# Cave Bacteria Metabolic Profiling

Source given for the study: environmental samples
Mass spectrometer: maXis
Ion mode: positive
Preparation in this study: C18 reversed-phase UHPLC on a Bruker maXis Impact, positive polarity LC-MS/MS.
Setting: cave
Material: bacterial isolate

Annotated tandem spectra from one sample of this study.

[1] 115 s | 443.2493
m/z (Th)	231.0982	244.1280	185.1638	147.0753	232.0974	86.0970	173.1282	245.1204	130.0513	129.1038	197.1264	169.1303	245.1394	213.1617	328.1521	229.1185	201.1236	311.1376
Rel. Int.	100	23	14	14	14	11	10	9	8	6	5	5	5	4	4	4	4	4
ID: Ion C20H35N4O7+, likely [M+H]+ of C20H34N4O7; structure open.
Fragment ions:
245.1394 C12H21O5+
244.1280 C10H18N3O4+
232.0974 C13H14NO3+
231.0982 C9H15N2O5+
229.1185 C10H17N2O4+
201.1236 C9H17N2O3+
185.1638 C10H21N2O+
173.1282 C8H17N2O2+
147.0753 C5H11N2O3+
130.0513 C5H8NO3+
129.1038 C6H13N2O+
86.0970 C5H12N+

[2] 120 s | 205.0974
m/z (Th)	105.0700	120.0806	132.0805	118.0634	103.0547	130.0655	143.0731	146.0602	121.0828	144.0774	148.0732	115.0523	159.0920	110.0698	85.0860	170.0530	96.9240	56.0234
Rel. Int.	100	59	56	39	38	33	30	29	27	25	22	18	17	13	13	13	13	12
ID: Composition C11H13N2O2+; not identified further.
Candidates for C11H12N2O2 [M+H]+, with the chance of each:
Tryptophan, NC(Cc1c[nH]c2ccccc12)C(=O)O (0.32)
Isotryptophan, NC(Cc1cc2ccccc2[nH]1)C(=O)O (0.04)
something else (0.64)
Fragment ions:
159.0920 C10H11N2+ (CH2O2 lost)
146.0602 C9H8NO+ (C2H5NO lost)
132.0805 C9H10N+ (C2H3NO2 lost)
130.0655 C9H8N+ (C2H5NO2 lost)
120.0806 C8H10N+ (C3H3NO2 lost)
118.0634 C8H8N+ (C3H5NO2 lost)
105.0700 C8H9+
103.0547 C8H7+

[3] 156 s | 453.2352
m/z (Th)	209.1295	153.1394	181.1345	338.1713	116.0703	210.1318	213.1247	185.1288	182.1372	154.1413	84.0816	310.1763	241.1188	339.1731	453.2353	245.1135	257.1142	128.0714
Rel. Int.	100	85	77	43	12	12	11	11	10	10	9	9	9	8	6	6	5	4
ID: Ion C21H33N4O7+, likely [M+H]+ of C21H32N4O7; structure open. Class: Polypeptides.
Fragment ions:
453.2353 C21H33N4O7+ (precursor)
338.1713 C16H24N3O5+
310.1763 C15H24N3O4+
257.1142 C11H17N2O5+
245.1135 C10H17N2O5+
241.1188 C11H17N2O4+
213.1247 C10H17N2O3+
209.1295 C11H17N2O2+
185.1288 C9H17N2O2+
181.1345 C10H17N2O+
153.1394 C9H17N2+
128.0714 C6H10NO2+
116.0703 C5H10NO2+
84.0816 C5H10N+

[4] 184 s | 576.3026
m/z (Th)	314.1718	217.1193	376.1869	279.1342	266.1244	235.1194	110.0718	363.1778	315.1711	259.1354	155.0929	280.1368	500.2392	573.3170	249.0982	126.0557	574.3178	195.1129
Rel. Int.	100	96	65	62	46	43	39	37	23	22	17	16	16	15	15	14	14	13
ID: Unassigned.

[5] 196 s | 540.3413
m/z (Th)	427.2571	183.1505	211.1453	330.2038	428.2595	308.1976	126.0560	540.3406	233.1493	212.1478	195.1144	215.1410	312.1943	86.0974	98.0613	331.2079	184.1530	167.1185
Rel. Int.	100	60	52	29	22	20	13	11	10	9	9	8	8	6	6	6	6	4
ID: Ion C26H46N5O7+, likely [M+H]+ of C26H45N5O7; structure open. Class: Polypeptides.
Candidates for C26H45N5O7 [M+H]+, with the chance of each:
CCC(C)C(N)C(=O)N1CCCC1C(=O)N1CCCC1C(=O)NC(CC(C)C)C(=O)NC(C(=O)O)C(C)O (0.46)
CCC(C)C(N)C(=O)N1CCCC1C(=O)N1CCCC1C(=O)NC(C(=O)NC(C(=O)O)C(C)O)C(C)CC (in silico) (0.04)
CC(C)CC(N)C(=O)N1CCCC1C(=O)N1CCCC1C(=O)NC(CC(C)C)C(=O)NC(C(=O)O)C(C)O (in silico) (0.03)
something else (0.47)
Fragment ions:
540.3406 C26H46N5O7+ (precursor)
312.1943 C15H26N3O4+
308.1976 C16H26N3O3+
233.1493 C10H21N2O4+
211.1453 C11H19N2O2+
195.1144 C10H15N2O2+
183.1505 C10H19N2O+
167.1185 C9H15N2O+
126.0560 C6H8NO2+
98.0613 C5H8NO+
86.0974 C5H12N+

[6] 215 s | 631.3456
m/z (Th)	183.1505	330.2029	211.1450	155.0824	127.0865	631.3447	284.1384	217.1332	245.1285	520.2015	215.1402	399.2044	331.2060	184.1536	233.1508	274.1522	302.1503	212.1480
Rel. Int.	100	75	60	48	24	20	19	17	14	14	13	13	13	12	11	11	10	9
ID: Ion C31H47N6O8+, likely [M+H]+ of C31H46N6O8; structure open. Class: Polypeptides.
Fragment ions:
631.3447 C31H47N6O8+ (precursor)
302.1503 C16H20N3O3+
245.1285 C14H17N2O2+
217.1332 C13H17N2O+
215.1402 C10H19N2O3+
211.1450 C11H19N2O2+
183.1505 C10H19N2O+
155.0824 C7H11N2O2+
127.0865 C6H11N2O+

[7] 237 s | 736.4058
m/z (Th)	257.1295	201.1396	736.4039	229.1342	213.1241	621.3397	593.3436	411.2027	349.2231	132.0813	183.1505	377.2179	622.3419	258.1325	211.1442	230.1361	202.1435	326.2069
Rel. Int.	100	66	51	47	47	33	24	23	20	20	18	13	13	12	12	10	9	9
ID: Ion C38H54N7O8+, likely [M+H]+ of C38H53N7O8; structure open.
Fragment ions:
736.4039 C38H54N7O8+ (precursor)
257.1295 C15H17N2O2+
229.1342 C14H17N2O+
213.1241 C10H17N2O3+
211.1442 C11H19N2O2+
201.1396 C13H17N2+
183.1505 C10H19N2O+
132.0813 C9H10N+

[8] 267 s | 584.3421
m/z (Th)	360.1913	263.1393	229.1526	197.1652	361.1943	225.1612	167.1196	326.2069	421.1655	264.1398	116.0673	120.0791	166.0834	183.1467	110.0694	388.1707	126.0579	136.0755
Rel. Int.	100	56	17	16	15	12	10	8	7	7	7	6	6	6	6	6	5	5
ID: Ion C31H46N5O6+, likely [M+H]+ of C31H45N5O6; structure open. Class: Polypeptides.
Fragment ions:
263.1393 C14H19N2O3+
229.1526 C11H21N2O3+
225.1612 C12H21N2O2+
197.1652 C11H21N2O+
167.1196 C9H15N2O+
166.0834 C4H12N3O4+
136.0755 C8H10NO+
120.0791 C8H10N+

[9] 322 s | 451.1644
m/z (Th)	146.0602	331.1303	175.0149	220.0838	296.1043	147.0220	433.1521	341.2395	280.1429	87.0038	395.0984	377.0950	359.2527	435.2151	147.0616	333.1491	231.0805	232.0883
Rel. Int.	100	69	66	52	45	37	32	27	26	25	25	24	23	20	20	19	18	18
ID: Best formula C18H20F2N8O4 as [M+H]+; not identified further.
Fragment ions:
433.1521 C18H19F2N8O3+ (H2O lost)
395.0984 C14H13F2N8O4+ (C4H8 lost)
377.0950 C14H11F2N8O3+ (C4H10O lost)
87.0038 C4HF2+
